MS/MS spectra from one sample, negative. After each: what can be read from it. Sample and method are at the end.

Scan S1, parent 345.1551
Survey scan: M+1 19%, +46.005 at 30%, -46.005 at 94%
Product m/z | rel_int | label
59.014 | 100 | C2H3O2-
87.009 | 35 | C3H3O3-
345.157 | 28 | C16H25O8- (precursor)
113.060 | 24 | C6H9O2-
61.965 | 18 | 
162.111 | 18 | 
Interpretation: The ion is C16H25O8-. Retention 1074 s. CE 30.

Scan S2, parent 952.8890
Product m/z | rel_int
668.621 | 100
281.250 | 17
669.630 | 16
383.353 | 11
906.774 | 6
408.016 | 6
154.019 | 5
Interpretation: No confident match or formula. Retention 1074 s. CE 30.

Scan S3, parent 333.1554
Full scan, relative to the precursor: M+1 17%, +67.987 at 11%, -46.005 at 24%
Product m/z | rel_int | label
59.014 | 100 | C2H3O2-
113.060 | 31 | C6H9O2-
87.009 | 26 | C3H3O3-
238.076 | 20 | 
Interpretation: The ion is C15H25O8-. Retention 1074 s. CE 30.

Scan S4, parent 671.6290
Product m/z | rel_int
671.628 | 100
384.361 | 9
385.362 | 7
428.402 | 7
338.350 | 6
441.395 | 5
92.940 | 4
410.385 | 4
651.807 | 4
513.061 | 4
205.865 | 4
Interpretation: No confident match or formula. Retention 1074 s. CE 30.

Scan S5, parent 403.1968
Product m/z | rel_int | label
59.014 | 100 | C2H3O2-
97.066 | 37 | C6H9O-
113.061 | 31 | C6H9O2-
237.104 | 22 | 
110.879 | 20 | 
356.874 | 19 | 
Interpretation: The ion is C19H31O9-. Retention 1074 s. CE 30.

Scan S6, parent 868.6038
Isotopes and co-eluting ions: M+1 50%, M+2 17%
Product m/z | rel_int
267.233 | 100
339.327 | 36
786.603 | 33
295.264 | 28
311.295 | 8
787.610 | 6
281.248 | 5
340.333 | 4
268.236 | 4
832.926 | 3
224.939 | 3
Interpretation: No confident match or formula. Retention 1075 s. CE 30.

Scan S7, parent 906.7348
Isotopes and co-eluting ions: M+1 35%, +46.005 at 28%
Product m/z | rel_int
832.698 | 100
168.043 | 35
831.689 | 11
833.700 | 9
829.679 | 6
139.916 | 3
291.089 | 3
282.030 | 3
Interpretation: No confident match or formula. Retention 1075 s. CE 30.

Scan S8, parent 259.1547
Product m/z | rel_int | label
87.008 | 100 | C3H3O3-
59.014 | 66 | C2H3O2-
259.155 | 53 | C13H23O5- (precursor)
99.045 | 37 | C5H7O2-
113.061 | 30 | C6H9O2-
143.072 | 23 | C7H11O3-
135.031 | 18 | 
Interpretation: The ion is C13H23O5-. Retention 1076 s. CE 30.

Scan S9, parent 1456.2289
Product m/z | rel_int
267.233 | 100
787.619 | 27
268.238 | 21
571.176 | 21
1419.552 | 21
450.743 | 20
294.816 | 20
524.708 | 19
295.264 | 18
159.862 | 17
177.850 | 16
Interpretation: Unknown. Retention 1076 s. CE 30.

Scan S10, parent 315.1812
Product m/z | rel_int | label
59.014 | 100 | C2H3O2-
315.183 | 30 | C16H27O6- (precursor)
87.009 | 18 | C3H3O3-
150.089 | 13 | 
Interpretation: The ion is C16H27O6-. Retention 1076 s. CE 30.

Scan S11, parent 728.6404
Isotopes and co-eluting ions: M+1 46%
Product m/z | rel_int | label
668.620 | 100 | C41H82NO5- loss of C2H4O2
383.353 | 16 | C24H47O3-
669.624 | 15 | 
426.395 | 10 | C26H52NO3-
438.395 | 8 | C27H52NO3-
281.249 | 4 | C18H33O2-
337.347 | 4 | 
382.369 | 3 | 
253.217 | 3 | 
241.217 | 2 | 
650.609 | 2 | 
270.244 | 2 | 
408.385 | 2 | 
384.356 | 1 | 
632.595 | 1 | 
365.341 | 1 | 
Interpretation: Likely formula C41H83NO5 ([M+CH3COO]-, ion C43H86NO7-). Class: Sphingolipids. Retention 1076 s. CE 30.

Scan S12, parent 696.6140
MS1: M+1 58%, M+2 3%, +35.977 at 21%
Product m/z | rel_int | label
636.593 | 100 | C40H78NO4- loss of C2H4O2
637.593 | 19 | 
678.577 | 8 | 
588.571 | 6 | C39H74NO2-
408.386 | 5 | C26H50NO2-
394.366 | 5 | 
88.084 | 4 | 
680.572 | 4 | 
424.383 | 4 | 
240.232 | 3 | 
Interpretation: The ion is C42H82NO6-. Retention 1077 s. CE 30.

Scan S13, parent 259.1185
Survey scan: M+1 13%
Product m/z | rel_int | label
87.008 | 100 | C3H3O3-
259.120 | 95 | C12H19O6- (precursor)
59.014 | 67 | C2H3O2-
99.045 | 27 | C5H7O2-
73.030 | 21 | C3H5O2-
145.909 | 19 | 
67.979 | 19 | 
Interpretation: The ion is C12H19O6-. Retention 1077 s. CE 30.

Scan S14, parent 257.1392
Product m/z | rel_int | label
257.140 | 100 | C13H21O5- (precursor)
153.092 | 54 | C9H13O2-
213.114 | 45 | C11H17O4- loss of C2H4O
87.009 | 43 | C3H3O3-
125.935 | 42 | 
87.971 | 39 | 
Interpretation: The ion is C13H21O5-. Retention 1077 s. CE 30.

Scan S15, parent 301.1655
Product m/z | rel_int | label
59.014 | 100 | C2H3O2-
87.009 | 38 | C3H3O3-
301.166 | 35 | C15H25O6- (precursor)
121.029 | 34 | C7H5O2-
Interpretation: The ion is C15H25O6-. Retention 1077 s. CE 30.

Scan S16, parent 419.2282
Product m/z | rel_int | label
59.014 | 100 | C2H3O2-
113.061 | 40 | C6H9O2-
73.030 | 35 | C3H5O2-
57.035 | 27 | C3H5O-
Interpretation: The ion is C20H35O9-. Retention 1077 s. CE 30.

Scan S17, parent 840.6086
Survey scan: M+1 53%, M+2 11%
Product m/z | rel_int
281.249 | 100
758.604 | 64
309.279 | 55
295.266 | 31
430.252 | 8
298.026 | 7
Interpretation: No annotation. Retention 1077 s. CE 30.

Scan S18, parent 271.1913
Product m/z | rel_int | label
271.191 | 100 | C15H27O4- (precursor)
87.009 | 48 | C3H3O3-
59.014 | 37 | C2H3O2-
227.130 | 32 | 
161.156 | 30 | 
Interpretation: The ion is C15H27O4-. Retention 1077 s. CE 30.

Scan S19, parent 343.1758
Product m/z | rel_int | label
59.014 | 100 | C2H3O2-
110.031 | 27 | 
87.008 | 26 | C3H3O3-
112.986 | 25 | 
Interpretation: The ion is C17H27O7-. Retention 1077 s. CE 30.

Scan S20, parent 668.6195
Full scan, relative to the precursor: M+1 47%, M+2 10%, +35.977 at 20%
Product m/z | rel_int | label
668.620 | 100 | C41H82NO5- (precursor)
383.353 | 24 | C24H47O3-
426.397 | 20 | 
608.598 | 14 | C39H78NO3- loss of C2H4O2
438.394 | 14 | C27H52NO3-
337.349 | 11 | 
253.217 | 7 | C16H29O2-
241.217 | 6 | C15H29O2-
382.370 | 5 | C24H48NO2-
650.608 | 3 | C41H80NO4- loss of H2O
365.345 | 3 | 
270.244 | 3 | C16H32NO2-
408.385 | 2 | C26H50NO2-
378.372 | 2 | 
384.356 | 2 | 
364.359 | 2 | C24H46NO-
439.397 | 2 | 
424.385 | 2 | 
302.271 | 2 | 
632.599 | 2 | C41H78NO3- loss of 2 H2O
294.242 | 2 | 
338.348 | 1 | 
427.403 | 1 | 
88.040 | 1 | C3H6NO2-
Interpretation: The ion is C41H82NO5-. Class: Sphingolipids. Retention 1078 s. CE 30.

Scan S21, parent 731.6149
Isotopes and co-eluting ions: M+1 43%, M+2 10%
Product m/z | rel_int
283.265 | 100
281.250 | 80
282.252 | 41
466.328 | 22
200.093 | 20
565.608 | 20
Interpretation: No annotation. Retention 1078 s. CE 30.

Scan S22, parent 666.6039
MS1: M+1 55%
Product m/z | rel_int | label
606.584 | 100 | C39H76NO3- loss of C2H4O2
607.584 | 19 | 
364.360 | 18 | 
576.573 | 12 | C38H74NO2- loss of C3H6O3
378.374 | 9 | C25H48NO-
253.218 | 8 | C16H29O2-
223.208 | 7 | C15H27O-
321.318 | 6 | 
158.976 | 5 | 
214.021 | 5 | 
81.889 | 4 | 
125.866 | 4 | 
Interpretation: The ion is C41H80NO5-. Class: Sphingolipids. Retention 1078 s. CE 30.

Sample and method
Mass spectrometer: Thermo Orbitrap ID-X Tribrid
This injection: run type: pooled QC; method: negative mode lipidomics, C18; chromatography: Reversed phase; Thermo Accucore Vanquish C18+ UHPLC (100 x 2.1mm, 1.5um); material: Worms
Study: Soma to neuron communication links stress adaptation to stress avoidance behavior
